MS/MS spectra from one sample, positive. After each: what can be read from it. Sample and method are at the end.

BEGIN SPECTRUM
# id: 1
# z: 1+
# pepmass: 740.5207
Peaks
Peak: 67.0543 / 219 = C5H7+
Peak: 69.0699 / 50 = C5H9+
Peak: 79.0542 / 74 = C6H7+
Peak: 81.0699 / 244 = C6H9+
Peak: 91.0543 / 46 = C7H7+
Peak: 93.0699 / 71 = C7H9+
Peak: 95.0855 / 172 = C7H11+
Peak: 109.1011 / 62 = C8H13+
Peak: 184.0734 / 43
Peak: 306.2788 / 40 = C20H36NO+
Peak: 599.5026 / 1000 = C39H67O4+ loss of C2H8NO4P
END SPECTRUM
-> Fragments are those of a phosphatidylethanolamine. Mass fits PE 36:4, C41H74NO8P, as [M+H]+. Retention time: 11.3 min. CE 40.

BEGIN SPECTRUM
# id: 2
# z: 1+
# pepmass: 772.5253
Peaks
Peak: 55.0545 / 48
Peak: 67.0543 / 281
Peak: 69.0699 / 56
Peak: 79.0542 / 251 = C6H7+
Peak: 81.0699 / 188 = C6H9+
Peak: 91.0542 / 303 = C7H7+
Peak: 93.0699 / 204 = C7H9+
Peak: 95.0491 / 74
Peak: 95.0855 / 136 = C7H11+
Peak: 105.0699 / 165 = C8H9+
Peak: 107.0855 / 86 = C8H11+
Peak: 117.0699 / 99 = C9H9+
Peak: 119.0856 / 108 = C9H11+
Peak: 121.1011 / 56 = C9H13+
Peak: 129.0698 / 45 = C10H9+
Peak: 131.0855 / 102 = C10H11+
Peak: 133.1012 / 50 = C10H13+
Peak: 145.1011 / 64 = C11H13+
Peak: 184.0734 / 55
Peak: 290.2835 / 44 = C20H36N+
Peak: 385.2729 / 1000
Peak: 388.2604 / 281 = C20H39NO4P+
END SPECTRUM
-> Tentative: PE O-40:9 (C45H74NO7P, [M+H]+). Retention time: 11.3 min. CE 40.

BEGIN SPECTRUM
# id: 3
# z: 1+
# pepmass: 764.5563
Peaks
Peak: 60.0809 / 43 = C3H10N+
Peak: 86.0964 / 255 = C5H12N+
Peak: 124.9998 / 193
Peak: 184.0733 / 1000
Peak: 623.5019 / 172
Peak: 764.5610 / 44 = C44H79NO7P+ (precursor)
END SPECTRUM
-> ether phosphatidylcholine; PC O-36:6; C44H78NO7P; [M+H]+. Retention time: 11.3 min. CE 40.

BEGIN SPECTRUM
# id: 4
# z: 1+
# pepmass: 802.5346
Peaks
Peak: 60.0810 / 41 = C3H10N+
Peak: 67.0543 / 125 = C5H7+
Peak: 71.0730 / 73
Peak: 79.0542 / 57 = C6H7+
Peak: 81.0698 / 126 = C6H9+
Peak: 86.0964 / 496 = C5H12N+
Peak: 93.0697 / 43 = C7H9+
Peak: 95.0855 / 94 = C7H11+
Peak: 124.9998 / 207
Peak: 146.9817 / 322 = C2H5NaO4P+
Peak: 184.0733 / 1000
Peak: 599.5023 / 50
Peak: 621.4837 / 383
Peak: 745.4767 / 258 = C41H71NaO8P+ loss of C3H7N
END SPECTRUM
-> The ion is C44H78NNaO8P+. (p = 0.97). Retention time: 11.3 min. CE 40.

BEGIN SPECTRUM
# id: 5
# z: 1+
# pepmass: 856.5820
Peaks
Peak: 60.0810 / 42 = C3H10N+
Peak: 86.0964 / 257 = C5H12N+
Peak: 124.9998 / 226
Peak: 184.0733 / 1000
END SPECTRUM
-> Fragments are those of a phosphatidylcholine. Mass fits PC 42:9, C50H82NO8P, as [M+H]+. Sum composition; the individual chains are not resolved. Retention time: 11.3 min. CE 40.

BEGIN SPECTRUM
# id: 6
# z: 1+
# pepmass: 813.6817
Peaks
Peak: 60.0810 / 44 = C3H10N+
Peak: 86.0964 / 235 = C5H12N+
Peak: 124.9998 / 200
Peak: 184.0733 / 1000
END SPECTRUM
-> Lipid: SM 42:2;O2 (C47H93N2O6P, [M+H]+). Retention time: 11.3 min. CE 40.

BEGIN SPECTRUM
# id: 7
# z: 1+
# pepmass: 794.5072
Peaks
Peak: 67.0543 / 232 = C5H7+
Peak: 69.0336 / 66 = C4H5O+
Peak: 69.0700 / 77 = C5H9+
Peak: 79.0542 / 173 = C6H7+
Peak: 81.0699 / 192 = C6H9+
Peak: 83.0855 / 47 = C6H11+
Peak: 86.0964 / 228 = C5H12N+
Peak: 91.0543 / 199 = C7H7+
Peak: 93.0698 / 170 = C7H9+
Peak: 95.0493 / 61 = C6H7O+
Peak: 95.0855 / 134 = C7H11+
Peak: 105.0698 / 114 = C8H9+
Peak: 109.1012 / 46 = C8H13+
Peak: 117.0699 / 56 = C9H9+
Peak: 119.0857 / 75 = C9H11+
Peak: 120.9661 / 611
Peak: 124.9998 / 147
Peak: 145.9979 / 73 = C2H6NNaO3P+
Peak: 164.0083 / 666 = C2H8NNaO4P+
Peak: 184.0734 / 693
Peak: 303.7484 / 86
Peak: 410.2422 / 55 = C20H38NNaO4P+
Peak: 487.2205 / 94 = C25H37NaO6P+
Peak: 631.5074 / 54
Peak: 653.4891 / 584
Peak: 671.4979 / 80
Peak: 751.4654 / 1000 = C43H69NaO7P+ loss of C2H5N
Peak: 794.5068 / 673 = C45H74NNaO7P+ (precursor)
END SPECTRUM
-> The ion is C45H74NNaO7P+. Class: Glycerophospholipids. Another ion of the same compound would help confirm this. (p = 0.97). Retention time: 11.3 min. CE 40.

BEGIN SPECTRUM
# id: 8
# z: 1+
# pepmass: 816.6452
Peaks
Peak: 86.0964 / 259 = C5H12N+
Peak: 124.9998 / 204
Peak: 184.0733 / 1000
Peak: 185.0768 / 47
END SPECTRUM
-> phosphatidylcholine; PC 38:1; C46H90NO8P; [M+H]+. Sum composition; the individual chains are not resolved. Retention time: 11.3 min. CE 40.

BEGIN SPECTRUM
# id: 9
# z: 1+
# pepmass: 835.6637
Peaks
Peak: 60.0810 / 42 = C3H10N+
Peak: 71.0730 / 41
Peak: 86.0964 / 404 = C5H12N+
Peak: 87.0997 / 54
Peak: 98.9840 / 45
Peak: 124.9999 / 247
Peak: 127.0040 / 42
Peak: 184.0733 / 1000
Peak: 185.0770 / 243
Peak: 186.0779 / 174
Peak: 303.7509 / 60
Peak: 652.5990 / 75 = C42H79NNaO2+ loss of C5H14NO4P
Peak: 776.5905 / 205 = C44H84NNaO6P+ loss of C3H9N
Peak: 777.4783 / 40
Peak: 835.6668 / 102 = C47H93N2NaO6P+ (precursor)
END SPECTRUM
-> The ion is C47H93N2NaO6P+. Class: Sphingolipids. Another ion of the same compound would help confirm this. (p = 0.98). Retention time: 11.3 min. CE 40.

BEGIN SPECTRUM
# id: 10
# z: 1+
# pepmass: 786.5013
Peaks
Peak: 57.0701 / 59 = C4H9+
Peak: 67.0543 / 74 = C5H7+
Peak: 71.0856 / 47 = C5H11+
Peak: 79.0542 / 72 = C6H7+
Peak: 81.0699 / 61 = C6H9+
Peak: 86.0964 / 60 = C5H12N+
Peak: 91.0542 / 109 = C7H7+
Peak: 93.0699 / 41 = C7H9+
Peak: 95.0855 / 68 = C7H11+
Peak: 105.0700 / 41 = C8H9+
Peak: 117.0698 / 42 = C9H9+
Peak: 120.9661 / 474
Peak: 124.9998 / 55
Peak: 164.0082 / 571 = C2H8NNaO4P+
Peak: 184.0733 / 271
Peak: 185.0769 / 73
Peak: 186.0778 / 77
Peak: 623.5020 / 121
Peak: 645.4841 / 1000 = C41H66NaO4+ loss of C2H8NO4P
Peak: 663.4934 / 55
Peak: 743.4610 / 582 = C41H69NaO8P+ loss of C2H5N
Peak: 786.5028 / 484 = C43H74NNaO8P+ (precursor)
END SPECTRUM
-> The ion is C43H74NNaO8P+. Class: Glycerophospholipids. (p = 0.92). Retention time: 11.4 min. CE 40.

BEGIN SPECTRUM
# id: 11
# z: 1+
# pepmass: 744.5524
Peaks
Peak: 86.0964 / 209 = C5H12N+
Peak: 124.9998 / 160
Peak: 184.0733 / 1000
END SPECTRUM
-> The ion is C41H79NO8P+. Class: Glycerophospholipids. (p = 0.99). Retention time: 11.4 min. CE 40.

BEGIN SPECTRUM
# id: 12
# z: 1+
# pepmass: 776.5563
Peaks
Peak: 60.0809 / 44 = C3H10N+
Peak: 86.0964 / 220 = C5H12N+
Peak: 124.9998 / 202
Peak: 184.0733 / 1000
END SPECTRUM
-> The ion is C45H79NO7P+. Class: Glycerophospholipids. (p = 0.98). Retention time: 11.4 min. CE 40.

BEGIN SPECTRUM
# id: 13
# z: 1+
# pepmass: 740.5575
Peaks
Peak: 69.9110 / 43
Peak: 86.0964 / 201 = C5H12N+
Peak: 109.1064 / 43
Peak: 124.9999 / 174
Peak: 184.0733 / 1000
Peak: 236.2516 / 53
Peak: 259.3164 / 51
Peak: 262.8330 / 44
Peak: 303.7478 / 183
Peak: 371.7263 / 52
END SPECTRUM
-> ether phosphatidylcholine; PC O-34:4; C42H78NO7P; [M+H]+. Retention time: 11.4 min. CE 40.

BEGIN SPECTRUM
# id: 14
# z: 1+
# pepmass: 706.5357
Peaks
Peak: 86.0964 / 206 = C5H12N+
Peak: 124.9998 / 177
Peak: 184.0733 / 1000
END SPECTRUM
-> phosphatidylcholine; PC 30:0; C38H76NO8P; [M+H]+. Only the total of carbons and double bonds is known. Retention time: 11.4 min. CE 40.

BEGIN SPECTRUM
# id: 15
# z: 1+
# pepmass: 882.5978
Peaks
Peak: 86.0964 / 179 = C5H12N+
Peak: 124.9995 / 149
Peak: 127.9929 / 40
Peak: 184.0733 / 1000
Peak: 303.7422 / 59
Peak: 303.7602 / 107
Peak: 882.5957 / 61 = C52H85NO8P+ (precursor)
END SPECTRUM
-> Lipid: PC 44:10 (C52H84NO8P, [M+H]+). Retention time: 11.4 min. CE 40.

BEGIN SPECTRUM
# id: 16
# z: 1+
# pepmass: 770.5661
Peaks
Peak: 86.0964 / 177 = C5H12N+
Peak: 124.9997 / 140
Peak: 184.0733 / 1000
Peak: 303.7598 / 69
Peak: 646.4843 / 44
Peak: 770.5616 / 44 = C43H81NO8P+ (precursor)
END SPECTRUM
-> The ion is C43H81NO8P+. Class: Glycerophospholipids. (p = 1.00). Retention time: 11.5 min. CE 40.

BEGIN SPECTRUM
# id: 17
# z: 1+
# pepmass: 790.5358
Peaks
Peak: 55.0545 / 86 = C4H7+
Peak: 67.0543 / 156 = C5H7+
Peak: 69.0699 / 91 = C5H9+
Peak: 79.0542 / 137 = C6H7+
Peak: 81.0699 / 132 = C6H9+
Peak: 83.0856 / 49 = C6H11+
Peak: 91.0542 / 185 = C7H7+
Peak: 93.0699 / 117 = C7H9+
Peak: 95.0492 / 45 = C6H7O+
Peak: 95.0855 / 109 = C7H11+
Peak: 105.0698 / 94 = C8H9+
Peak: 107.0854 / 51 = C8H11+
Peak: 109.1012 / 41 = C8H13+
Peak: 117.0699 / 66 = C9H9+
Peak: 131.0857 / 52 = C10H11+
Peak: 184.0734 / 77
Peak: 649.5178 / 1000 = C43H69O4+ loss of C2H8NO4P
END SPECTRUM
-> The ion is C45H77NO8P+. Class: Glycerophospholipids. (p = 1.00). Retention time: 11.5 min. CE 40.

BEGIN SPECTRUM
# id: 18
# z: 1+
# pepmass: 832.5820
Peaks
Peak: 86.0964 / 251 = C5H12N+
Peak: 124.9998 / 208
Peak: 184.0733 / 1000
END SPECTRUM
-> phosphatidylcholine; PC 40:7; C48H82NO8P; [M+H]+. Retention time: 11.5 min. CE 40.

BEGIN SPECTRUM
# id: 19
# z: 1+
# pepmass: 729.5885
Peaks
Peak: 86.0963 / 178 = C5H12N+
Peak: 124.9997 / 142
Peak: 184.0732 / 1000
END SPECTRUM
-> Level 3: SM 36:2;O2 | C41H81N2O6P | [M+H]+. Retention time: 11.5 min. CE 40.

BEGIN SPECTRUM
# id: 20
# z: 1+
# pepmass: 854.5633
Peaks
Peak: 67.0543 / 65 = C5H7+
Peak: 69.0700 / 55 = C5H9+
Peak: 71.0729 / 87
Peak: 79.0542 / 85 = C6H7+
Peak: 81.0699 / 55 = C6H9+
Peak: 86.0964 / 481 = C5H12N+
Peak: 91.0542 / 111 = C7H7+
Peak: 93.0699 / 61 = C7H9+
Peak: 95.0855 / 70 = C7H11+
Peak: 105.0698 / 55 = C8H9+
Peak: 117.0697 / 46 = C9H9+
Peak: 119.0857 / 47 = C9H11+
Peak: 131.0852 / 41 = C10H11+
Peak: 146.9817 / 360 = C2H5NaO4P+
Peak: 303.7519 / 108
Peak: 649.5173 / 49
Peak: 671.4998 / 1000
Peak: 795.4916 / 767 = C45H73NaO8P+ loss of C3H9N
Peak: 854.5651 / 541 = C48H82NNaO8P+ (precursor)
END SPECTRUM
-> C48H82NNaO8P+; most likely C48H82NO8P as [M+Na]+. No structure assigned. Class: Glycerophospholipids. (p = 0.91). Retention time: 11.5 min. CE 40.

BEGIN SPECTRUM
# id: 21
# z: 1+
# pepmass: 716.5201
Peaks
Peak: 57.0701 / 82 = C4H9+
Peak: 67.0543 / 150 = C5H7+
Peak: 69.0700 / 47 = C5H9+
Peak: 71.0855 / 82 = C5H11+
Peak: 79.0541 / 54 = C6H7+
Peak: 81.0699 / 198 = C6H9+
Peak: 83.0854 / 41 = C6H11+
Peak: 93.0698 / 42 = C7H9+
Peak: 95.0855 / 173 = C7H11+
Peak: 109.1011 / 68 = C8H13+
Peak: 575.5023 / 1000 = C37H67O4+ loss of C2H8NO4P
END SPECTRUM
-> phosphatidylethanolamine; PE 34:2; C39H74NO8P; [M+H]+. Only the total of carbons and double bonds is known. Retention time: 11.6 min. CE 40.

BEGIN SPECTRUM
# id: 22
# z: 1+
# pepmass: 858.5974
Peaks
Peak: 86.0964 / 218 = C5H12N+
Peak: 124.9998 / 162
Peak: 184.0733 / 1000
END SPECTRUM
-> Level 3: PC 42:8 | C50H84NO8P | [M+H]+. Only the total of carbons and double bonds is known. Retention time: 11.6 min. CE 40.

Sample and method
Organism or sample type: Homo sapiens
MS platform: Thermo Q Exactive HF-X Orbitrap
Material: monocytes (cultured cells)
Method: reversed phase C18, positive mode
Treatment: beta-glucan
Run details: sample source: Cultured cells; chromatography: Reversed phase; ACQUITY UPLC BEH C18 (100 x 2.1mm,1.7um)
Study: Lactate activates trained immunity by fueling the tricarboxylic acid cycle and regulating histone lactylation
